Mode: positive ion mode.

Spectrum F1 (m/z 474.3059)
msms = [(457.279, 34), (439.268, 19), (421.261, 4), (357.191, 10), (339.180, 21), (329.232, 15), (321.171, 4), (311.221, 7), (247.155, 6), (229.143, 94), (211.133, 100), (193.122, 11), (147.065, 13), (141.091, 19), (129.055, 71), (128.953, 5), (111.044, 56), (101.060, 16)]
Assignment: Ion formula C24H44NO8+; adduct and structure open. tR 296 s.
Fragment ions: m/z 101.060 C5H9O2+; m/z 111.044 C6H7O2+; m/z 129.055 C6H9O3+; m/z 141.091 C8H13O2+; m/z 147.065 C6H11O4+; m/z 193.122 C12H17O2+; m/z 211.133 C12H19O3+; m/z 229.143 C12H21O4+; m/z 247.155 C12H23O5+; m/z 311.221 C18H31O4+ (C6H13NO4 lost); m/z 329.232 C18H33O5+ (C6H11NO3 lost); m/z 357.191 C18H29O7+ (C6H15NO lost); m/z 439.268 C24H39O7+ (H2O + NH3 lost); m/z 457.279 C24H41O8+ (NH3 lost)

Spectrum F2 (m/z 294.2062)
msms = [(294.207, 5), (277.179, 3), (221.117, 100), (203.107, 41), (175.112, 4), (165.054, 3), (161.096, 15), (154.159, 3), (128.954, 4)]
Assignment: C17H28NO3+; most likely C17H24O3 as [M+NH4]+. No structure assigned. Class: Benzene and substituted derivatives. tR 318 s.
Fragment ions: m/z 161.096 C11H13O+ (C6H15NO2 lost); m/z 221.117 C13H17O3+ (C4H11N lost); m/z 294.207 precursor

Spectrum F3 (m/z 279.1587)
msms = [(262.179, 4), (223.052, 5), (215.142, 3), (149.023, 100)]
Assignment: C16H23O4+; most likely C16H22O4 as [M+H]+. No structure assigned. Class: Benzene and substituted derivatives. tR 455 s.
Fragment ions: m/z 149.023 C8H5O3+ (C8H18O lost)
Structure candidates for C16H22O4 [M+H]+, most likely first: Dibutyl phthalate, CCCCOC(=O)c1ccccc1C(=O)OCCCC: 0.29; Diisobutyl phthalate, CC(C)COC(=O)c1ccccc1C(=O)OCC(C)C: 0.07; Octyl hydrogen phthalate, CCCCCCCCOC(=O)c1ccccc1C(=O)O: 0.05; something else: 0.59

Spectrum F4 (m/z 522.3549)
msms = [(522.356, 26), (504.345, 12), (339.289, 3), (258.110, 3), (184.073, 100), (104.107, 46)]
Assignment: Level 3: LPC 18:1 | C26H52NO7P | [M+H]+. tR 466 s.
Fragment ions: m/z 104.107 C5H14NO+; m/z 184.073 C5H15NO4P+; m/z 504.345 C26H51NO6P+ (H2O lost); m/z 522.356 precursor

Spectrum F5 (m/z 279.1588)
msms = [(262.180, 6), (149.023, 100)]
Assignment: C16H23O4+; most likely C16H22O4 as [M+H]+. No structure assigned. Class: Benzene and substituted derivatives. tR 486 s.
Fragment ions: m/z 149.023 C8H5O3+ (C8H18O lost)
Structure candidates for C16H22O4 [M+H]+, most likely first: Diisobutyl phthalate, CC(C)COC(=O)c1ccccc1C(=O)OCC(C)C: 0.30; Dibutyl phthalate, CCCCOC(=O)c1ccccc1C(=O)OCCCC: 0.09; MEHP, CCCCC(CC)COC(=O)c1ccccc1C(=O)O: 0.05; 2-Methyl butyl propyl phthalate, CCCOC(=O)c1ccccc1C(=O)OCC(C)CC: 0.04; Octyl hydrogen phthalate, CCCCCCCCOC(=O)c1ccccc1C(=O)O: 0.04; something else: 0.48

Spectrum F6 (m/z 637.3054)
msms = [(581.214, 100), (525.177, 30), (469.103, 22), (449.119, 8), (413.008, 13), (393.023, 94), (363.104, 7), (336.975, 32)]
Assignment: Unknown. tR 576 s.

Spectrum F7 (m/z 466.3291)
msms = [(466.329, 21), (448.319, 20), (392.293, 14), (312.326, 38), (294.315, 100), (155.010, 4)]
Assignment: C23H49NO6P+; most likely C23H48NO6P as [M+H]+. No structure assigned. Class: Glycerophospholipids. tR 614 s.
Fragment ions: m/z 155.010 C3H8O5P+; m/z 294.315 C20H40N+ (C3H9O6P lost); m/z 312.326 C20H42NO+ (C3H7O5P lost); m/z 392.293 C20H43NO4P+ (C3H6O2 lost); m/z 448.319 C23H47NO5P+ (H2O lost); m/z 466.329 precursor

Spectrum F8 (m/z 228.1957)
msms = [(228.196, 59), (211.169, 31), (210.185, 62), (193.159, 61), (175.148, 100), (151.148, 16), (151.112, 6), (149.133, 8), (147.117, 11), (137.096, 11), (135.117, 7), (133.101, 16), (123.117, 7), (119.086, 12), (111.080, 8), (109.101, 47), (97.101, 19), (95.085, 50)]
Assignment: Ion formula C13H26NO2+; adduct and structure open. Class: Fatty Acyls. tR 618 s.
Fragment ions: m/z 95.085 C7H11+ (C6H15NO2 lost); m/z 97.101 C7H13+ (C6H13NO2 lost); m/z 109.101 C8H13+ (C5H13NO2 lost); m/z 111.080 C7H11O+ (C6H15NO lost); m/z 119.086 C9H11+ (C4H15NO2 lost); m/z 123.117 C9H15+ (C4H11NO2 lost); m/z 133.101 C10H13+ (C3H13NO2 lost); m/z 135.117 C10H15+ (C3H11NO2 lost); m/z 147.117 C11H15+ (C2H11NO2 lost); m/z 149.133 C11H17+ (C2H9NO2 lost); m/z 151.112 C10H15O+ (C3H11NO lost); m/z 151.148 C11H19+ (C2H7NO2 lost); m/z 175.148 C13H19+ (2 H2O + NH3 lost); m/z 193.159 C13H21O+ (H2O + NH3 lost); m/z 210.185 C13H24NO+ (H2O lost); m/z 211.169 C13H23O2+ (NH3 lost); m/z 228.196 precursor

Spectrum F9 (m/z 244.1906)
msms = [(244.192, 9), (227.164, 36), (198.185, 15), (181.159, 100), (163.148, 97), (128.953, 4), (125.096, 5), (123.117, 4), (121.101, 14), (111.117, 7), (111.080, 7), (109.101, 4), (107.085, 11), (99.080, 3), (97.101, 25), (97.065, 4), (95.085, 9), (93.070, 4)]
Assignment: Ion formula C13H26NO3+; adduct and structure open. tR 623 s.
Fragment ions: m/z 95.085 C7H11+ (C6H15NO3 lost); m/z 97.065 C6H9O+ (C7H17NO2 lost); m/z 97.101 C7H13+ (C6H13NO3 lost); m/z 107.085 C8H11+ (C5H15NO3 lost); m/z 111.080 C7H11O+ (C6H15NO2 lost); m/z 111.117 C8H15+ (C5H11NO3 lost); m/z 121.101 C9H13+ (C4H13NO3 lost); m/z 125.096 C8H13O+ (C5H13NO2 lost); m/z 163.148 C12H19+ (CH7NO3 lost); m/z 181.159 C12H21O+ (CH5NO2 lost); m/z 198.185 C12H24NO+ (CH2O2 lost); m/z 227.164 C13H23O3+ (NH3 lost); m/z 244.192 precursor

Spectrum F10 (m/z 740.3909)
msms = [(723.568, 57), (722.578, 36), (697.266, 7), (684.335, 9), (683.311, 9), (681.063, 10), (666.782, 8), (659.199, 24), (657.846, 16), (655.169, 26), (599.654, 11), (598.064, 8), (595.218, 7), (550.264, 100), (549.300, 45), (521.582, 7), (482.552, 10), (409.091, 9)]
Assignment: Not annotated. tR 641 s.

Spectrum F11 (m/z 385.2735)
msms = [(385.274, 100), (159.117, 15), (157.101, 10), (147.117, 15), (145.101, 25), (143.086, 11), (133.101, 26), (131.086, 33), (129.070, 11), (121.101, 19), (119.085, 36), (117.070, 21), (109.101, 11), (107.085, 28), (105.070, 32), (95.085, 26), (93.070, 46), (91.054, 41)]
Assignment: Ion formula C25H37O3+; adduct and structure open. tR 708 s.
Fragment ions: m/z 91.054 C7H7+; m/z 93.070 C7H9+; m/z 95.085 C7H11+; m/z 105.070 C8H9+; m/z 107.085 C8H11+; m/z 109.101 C8H13+; m/z 117.070 C9H9+; m/z 119.085 C9H11+; m/z 121.101 C9H13+; m/z 129.070 C10H9+; m/z 131.086 C10H11+; m/z 133.101 C10H13+; m/z 143.086 C11H11+; m/z 145.101 C11H13+; m/z 147.117 C11H15+; m/z 157.101 C12H13+; m/z 159.117 C12H15+; m/z 385.274 precursor

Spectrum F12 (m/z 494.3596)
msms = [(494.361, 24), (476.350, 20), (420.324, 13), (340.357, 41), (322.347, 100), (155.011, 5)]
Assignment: [M+H]+ of LPE O-20:1, C25H52NO6P. tR 738 s.
Fragment ions: m/z 155.011 C3H8O5P+; m/z 322.347 C22H44N+ (C3H9O6P lost); m/z 340.357 C22H46NO+ (C3H7O5P lost); m/z 420.324 C22H47NO4P+ (C3H6O2 lost); m/z 476.350 C25H51NO5P+ (H2O lost); m/z 494.361 precursor

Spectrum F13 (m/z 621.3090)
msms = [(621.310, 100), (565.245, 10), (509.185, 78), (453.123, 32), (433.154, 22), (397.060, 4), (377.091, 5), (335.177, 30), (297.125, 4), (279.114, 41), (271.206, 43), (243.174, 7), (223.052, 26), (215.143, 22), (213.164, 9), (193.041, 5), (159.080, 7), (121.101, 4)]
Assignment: C33H51O7P2+; most likely C33H50O7P2 as [M+H]+. No structure assigned. Class: Benzene and substituted derivatives. tR 763 s.
Fragment ions: m/z 121.101 C9H13+; m/z 159.080 C11H11O+; m/z 213.164 C16H21+; m/z 215.143 C15H19O+; m/z 223.052 C11H12O3P+; m/z 243.174 C17H23O+; m/z 271.206 C19H27O+; m/z 279.114 C15H20O3P+; m/z 297.125 C15H22O4P+; m/z 335.177 C19H28O3P+; m/z 377.091 C15H23O7P2+; m/z 397.060 C17H19O7P2+; m/z 433.154 C19H31O7P2+ (C14H20 lost); m/z 453.123 C21H27O7P2+ (C12H24 lost); m/z 509.185 C25H35O7P2+ (C8H16 lost); m/z 621.310 precursor
Structure candidates for C33H50O7P2 [M+H]+, most likely first: CC(C)(C)c1ccc(OP2OCC3(CO2)COP(=O)(Oc2ccc(C(C)(C)C)cc2C(C)(C)C)OC3)c(C(C)(C)C)c1: 0.30; CC(C)(C)c1ccc(OP2(=O)OCC3(CO2)COP(=O)(c2ccc(C(C)(C)C)cc2C(C)(C)C)OC3)c(C(C)(C)C)c1 (in silico): 0.04; something else: 0.66

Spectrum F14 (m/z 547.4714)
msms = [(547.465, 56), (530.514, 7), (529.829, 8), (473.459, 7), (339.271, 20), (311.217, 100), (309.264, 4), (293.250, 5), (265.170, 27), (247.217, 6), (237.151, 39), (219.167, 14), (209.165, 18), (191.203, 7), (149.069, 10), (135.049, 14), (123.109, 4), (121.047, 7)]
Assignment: Not annotated. tR 789 s.

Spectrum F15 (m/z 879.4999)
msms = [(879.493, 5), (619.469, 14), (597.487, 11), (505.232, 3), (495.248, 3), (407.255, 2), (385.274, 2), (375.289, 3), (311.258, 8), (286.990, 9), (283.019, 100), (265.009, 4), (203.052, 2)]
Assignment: [M+Na]+ of PI 36:5, C45H77O13P. tR 802 s.
Fragment ions: m/z 265.009 C6H11NaO8P+; m/z 283.019 C6H13NaO9P+; m/z 311.258 C19H35O3+; m/z 879.493 precursor

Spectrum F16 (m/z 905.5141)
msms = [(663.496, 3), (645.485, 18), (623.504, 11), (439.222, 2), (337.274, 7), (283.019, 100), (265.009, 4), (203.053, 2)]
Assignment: [M+Na]+ of PI 38:6, C47H79O13P. tR 829 s.
Fragment ions: m/z 283.019 C6H13NaO9P+; m/z 337.274 C21H37O3+

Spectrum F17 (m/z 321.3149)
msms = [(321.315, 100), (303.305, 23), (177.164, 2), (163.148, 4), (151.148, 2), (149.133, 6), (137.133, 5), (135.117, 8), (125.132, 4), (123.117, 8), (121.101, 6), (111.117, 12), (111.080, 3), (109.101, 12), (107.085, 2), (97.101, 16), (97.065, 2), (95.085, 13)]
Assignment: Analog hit: Lactobacillic acid | CCCCCCC1CC1CCCCCCCCCC(=O)O | [M+H-H2O]+ | delta +42.0470 | +C3H6. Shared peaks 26, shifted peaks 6. Ion formula C22H41O+. tR 833 s.
Fragment ions: m/z 95.085 C7H11+; m/z 97.065 C6H9O+; m/z 97.101 C7H13+; m/z 107.085 C8H11+; m/z 109.101 C8H13+; m/z 111.080 C7H11O+; m/z 111.117 C8H15+; m/z 121.101 C9H13+; m/z 123.117 C9H15+ (C13H26O lost); m/z 125.132 C9H17+ (C13H24O lost); m/z 135.117 C10H15+ (C12H26O lost); m/z 137.133 C10H17+ (C12H24O lost); m/z 149.133 C11H17+ (C11H24O lost); m/z 151.148 C11H19+ (C11H22O lost); m/z 163.148 C12H19+ (C10H22O lost); m/z 177.164 C13H21+ (C9H20O lost); m/z 303.305 C22H39+ (H2O lost); m/z 321.315 precursor

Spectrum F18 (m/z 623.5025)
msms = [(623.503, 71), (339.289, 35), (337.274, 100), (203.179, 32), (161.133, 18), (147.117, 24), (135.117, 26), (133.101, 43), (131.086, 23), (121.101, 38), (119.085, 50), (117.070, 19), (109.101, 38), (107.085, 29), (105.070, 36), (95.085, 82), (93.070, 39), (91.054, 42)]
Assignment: C41H67O4+; most likely C41H68O5 as [M+H-H2O]+. No structure assigned. Class: Glycerolipids. tR 835 s.
Fragment ions: m/z 91.054 C7H7+; m/z 93.070 C7H9+; m/z 95.085 C7H11+; m/z 105.070 C8H9+; m/z 107.085 C8H11+; m/z 109.101 C8H13+; m/z 117.070 C9H9+; m/z 119.085 C9H11+; m/z 121.101 C9H13+; m/z 131.086 C10H11+; m/z 133.101 C10H13+; m/z 135.117 C10H15+; m/z 147.117 C11H15+; m/z 161.133 C12H17+; m/z 203.179 C15H23+; m/z 337.274 C21H37O3+; m/z 339.289 C21H39O3+; m/z 623.503 precursor

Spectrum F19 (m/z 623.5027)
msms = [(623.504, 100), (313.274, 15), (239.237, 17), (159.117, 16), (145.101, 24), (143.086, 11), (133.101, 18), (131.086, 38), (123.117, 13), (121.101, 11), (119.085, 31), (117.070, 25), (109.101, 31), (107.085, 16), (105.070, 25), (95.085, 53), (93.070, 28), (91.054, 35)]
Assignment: Ion formula C41H67O4+; adduct and structure open. Class: Glycerolipids. tR 874 s.
Fragment ions: m/z 91.054 C7H7+; m/z 93.070 C7H9+; m/z 95.085 C7H11+; m/z 105.070 C8H9+; m/z 107.085 C8H11+; m/z 109.101 C8H13+; m/z 117.070 C9H9+; m/z 119.085 C9H11+; m/z 121.101 C9H13+; m/z 123.117 C9H15+; m/z 131.086 C10H11+; m/z 133.101 C10H13+; m/z 143.086 C11H11+; m/z 145.101 C11H13+; m/z 159.117 C12H15+; m/z 239.237 C16H31O+; m/z 313.274 C19H37O3+; m/z 623.504 precursor

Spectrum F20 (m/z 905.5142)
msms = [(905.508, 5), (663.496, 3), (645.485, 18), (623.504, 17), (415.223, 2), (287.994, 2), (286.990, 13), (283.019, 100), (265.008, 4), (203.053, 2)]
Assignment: [M+Na]+ of PI 38:6, C47H79O13P. tR 881 s.
Fragment ions: m/z 265.008 C6H11NaO8P+; m/z 283.019 C6H13NaO9P+; m/z 905.508 precursor

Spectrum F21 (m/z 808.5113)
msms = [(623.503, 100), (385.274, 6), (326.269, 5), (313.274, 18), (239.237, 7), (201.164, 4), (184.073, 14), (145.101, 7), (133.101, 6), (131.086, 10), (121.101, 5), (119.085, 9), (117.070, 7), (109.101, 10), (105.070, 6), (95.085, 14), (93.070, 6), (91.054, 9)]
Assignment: phosphatidylserine; PS 38:6; C44H74NO10P; [M+H]+. tR 894 s.
Fragment ions: m/z 91.054 C7H7+; m/z 93.070 C7H9+; m/z 95.085 C7H11+; m/z 105.070 C8H9+; m/z 109.101 C8H13+; m/z 117.070 C9H9+; m/z 119.085 C9H11+; m/z 121.101 C9H13+; m/z 131.086 C10H11+; m/z 133.101 C10H13+; m/z 145.101 C11H13+; m/z 201.164 C15H21+; m/z 239.237 C16H31O+; m/z 313.274 C19H37O3+; m/z 326.269 C19H36NO3+; m/z 385.274 C25H37O3+

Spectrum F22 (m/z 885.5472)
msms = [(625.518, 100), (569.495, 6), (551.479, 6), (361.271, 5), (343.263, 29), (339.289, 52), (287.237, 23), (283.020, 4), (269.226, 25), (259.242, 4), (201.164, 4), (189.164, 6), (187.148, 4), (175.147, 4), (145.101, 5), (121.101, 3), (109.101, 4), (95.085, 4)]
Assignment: C47H82O13P+; most likely C47H81O13P as [M+H]+. No structure assigned. Class: Glycerophospholipids. tR 909 s.
Fragment ions: m/z 109.101 C8H13+; m/z 145.101 C11H13+; m/z 175.147 C13H19+; m/z 189.164 C14H21+; m/z 269.226 C20H29+; m/z 287.237 C20H31O+; m/z 339.289 C21H39O3+; m/z 343.263 C23H35O2+; m/z 551.479 C31H68O5P+; m/z 569.495 C38H65O3+

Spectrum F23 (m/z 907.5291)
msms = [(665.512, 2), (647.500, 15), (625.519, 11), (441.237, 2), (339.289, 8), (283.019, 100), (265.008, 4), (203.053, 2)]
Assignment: C47H81NaO13P+; most likely C47H81O13P as [M+Na]+. No structure assigned. Class: Glycerophospholipids. tR 911 s.
Fragment ions: m/z 265.008 C6H11NaO8P+; m/z 283.019 C6H13NaO9P+; m/z 339.289 C21H39O3+

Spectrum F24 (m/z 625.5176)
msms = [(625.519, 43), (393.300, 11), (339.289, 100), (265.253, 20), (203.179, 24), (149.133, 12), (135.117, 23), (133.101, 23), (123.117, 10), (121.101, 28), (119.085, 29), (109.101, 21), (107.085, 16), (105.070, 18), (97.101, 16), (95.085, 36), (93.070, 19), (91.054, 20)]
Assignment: Ion formula C41H69O4+; adduct and structure open. Class: Glycerolipids. tR 917 s.
Fragment ions: m/z 91.054 C7H7+; m/z 93.070 C7H9+; m/z 95.085 C7H11+; m/z 97.101 C7H13+; m/z 105.070 C8H9+; m/z 107.085 C8H11+; m/z 109.101 C8H13+; m/z 119.085 C9H11+; m/z 121.101 C9H13+; m/z 123.117 C9H15+; m/z 133.101 C10H13+; m/z 135.117 C10H15+; m/z 149.133 C11H17+; m/z 203.179 C15H23+; m/z 265.253 C18H33O+; m/z 339.289 C21H39O3+; m/z 393.300 C24H41O4+; m/z 625.519 precursor

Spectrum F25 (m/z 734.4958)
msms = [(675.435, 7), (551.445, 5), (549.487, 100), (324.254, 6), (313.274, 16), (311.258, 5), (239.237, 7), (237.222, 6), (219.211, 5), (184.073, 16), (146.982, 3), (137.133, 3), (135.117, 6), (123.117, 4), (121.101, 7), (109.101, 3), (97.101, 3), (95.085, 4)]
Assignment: C38H73NO10P+; most likely C38H72NO10P as [M+H]+. No structure assigned. Class: Glycerophospholipids. tR 924 s.
Fragment ions: m/z 95.085 C7H11+; m/z 121.101 C9H13+; m/z 135.117 C10H15+; m/z 184.073 C5H15NO4P+; m/z 219.211 C16H27+; m/z 237.222 C16H29O+; m/z 239.237 C16H31O+; m/z 311.258 C19H35O3+; m/z 313.274 C19H37O3+; m/z 324.254 C19H34NO3+; m/z 549.487 C35H65O4+ (C3H8NO6P lost)

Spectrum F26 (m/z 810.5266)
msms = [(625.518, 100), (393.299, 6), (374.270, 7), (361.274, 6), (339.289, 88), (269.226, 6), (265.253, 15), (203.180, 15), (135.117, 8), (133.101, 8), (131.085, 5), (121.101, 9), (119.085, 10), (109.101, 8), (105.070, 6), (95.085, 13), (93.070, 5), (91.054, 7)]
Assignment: Lipid: PS 38:5 (C44H76NO10P, [M+H]+). tR 930 s.
Fragment ions: m/z 91.054 C7H7+; m/z 93.070 C7H9+; m/z 95.085 C7H11+; m/z 105.070 C8H9+; m/z 109.101 C8H13+; m/z 119.085 C9H11+; m/z 121.101 C9H13+; m/z 131.085 C10H11+; m/z 133.101 C10H13+; m/z 135.117 C10H15+; m/z 203.180 C15H23+; m/z 265.253 C18H33O+; m/z 269.226 C20H29+; m/z 339.289 C21H39O3+; m/z 361.274 C23H37O3+; m/z 374.270 C23H36NO3+; m/z 393.299 C24H41O4+

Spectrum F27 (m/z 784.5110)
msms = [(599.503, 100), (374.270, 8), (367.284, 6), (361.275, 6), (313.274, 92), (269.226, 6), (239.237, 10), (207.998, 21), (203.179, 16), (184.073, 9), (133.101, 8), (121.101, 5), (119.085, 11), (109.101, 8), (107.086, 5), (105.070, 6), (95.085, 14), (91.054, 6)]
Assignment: Level 3: PS 36:4 | C42H74NO10P | [M+H]+. tR 932 s.
Fragment ions: m/z 91.054 C7H7+; m/z 95.085 C7H11+; m/z 105.070 C8H9+; m/z 107.086 C8H11+; m/z 109.101 C8H13+; m/z 119.085 C9H11+; m/z 121.101 C9H13+; m/z 133.101 C10H13+; m/z 203.179 C15H23+; m/z 239.237 C16H31O+; m/z 269.226 C20H29+; m/z 313.274 C19H37O3+; m/z 361.275 C23H37O3+; m/z 367.284 C22H39O4+; m/z 374.270 C23H36NO3+; m/z 599.503 C39H67O4+ (C3H8NO6P lost)

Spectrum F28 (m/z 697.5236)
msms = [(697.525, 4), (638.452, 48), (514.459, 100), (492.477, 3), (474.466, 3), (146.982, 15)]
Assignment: [M+Na]+ of SM 32:1;O2, C37H75N2O6P. tR 955 s.
Fragment ions: m/z 146.982 C2H5NaO4P+; m/z 514.459 C32H61NNaO2+ (C5H14NO4P lost); m/z 638.452 C34H66NNaO6P+ (C3H9N lost); m/z 697.525 precursor

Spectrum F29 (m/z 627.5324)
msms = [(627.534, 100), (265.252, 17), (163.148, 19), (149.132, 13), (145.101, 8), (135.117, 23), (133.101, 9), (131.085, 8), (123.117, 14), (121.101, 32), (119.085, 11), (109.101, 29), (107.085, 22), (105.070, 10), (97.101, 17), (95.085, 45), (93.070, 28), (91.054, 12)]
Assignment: C41H71O4+; most likely C41H72O5 as [M+H-H2O]+. No structure assigned. Class: Glycerolipids. tR 961 s.
Fragment ions: m/z 91.054 C7H7+; m/z 93.070 C7H9+; m/z 95.085 C7H11+; m/z 97.101 C7H13+; m/z 105.070 C8H9+; m/z 107.085 C8H11+; m/z 109.101 C8H13+; m/z 119.085 C9H11+; m/z 121.101 C9H13+; m/z 123.117 C9H15+; m/z 131.085 C10H11+; m/z 133.101 C10H13+; m/z 135.117 C10H15+; m/z 145.101 C11H13+; m/z 149.132 C11H17+; m/z 163.148 C12H19+; m/z 265.252 C18H33O+; m/z 627.534 precursor

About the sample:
Source: Homo sapiens
Acquired on: LTQ Orbitrap Velos
Sample metadata: material: cultured cells (lipid extract); time: 48 h post infection; method: positive ion mode lipidomics, LC-MS/MS; treatment: Zika virus infection; strain: Huh7 cell line
Project: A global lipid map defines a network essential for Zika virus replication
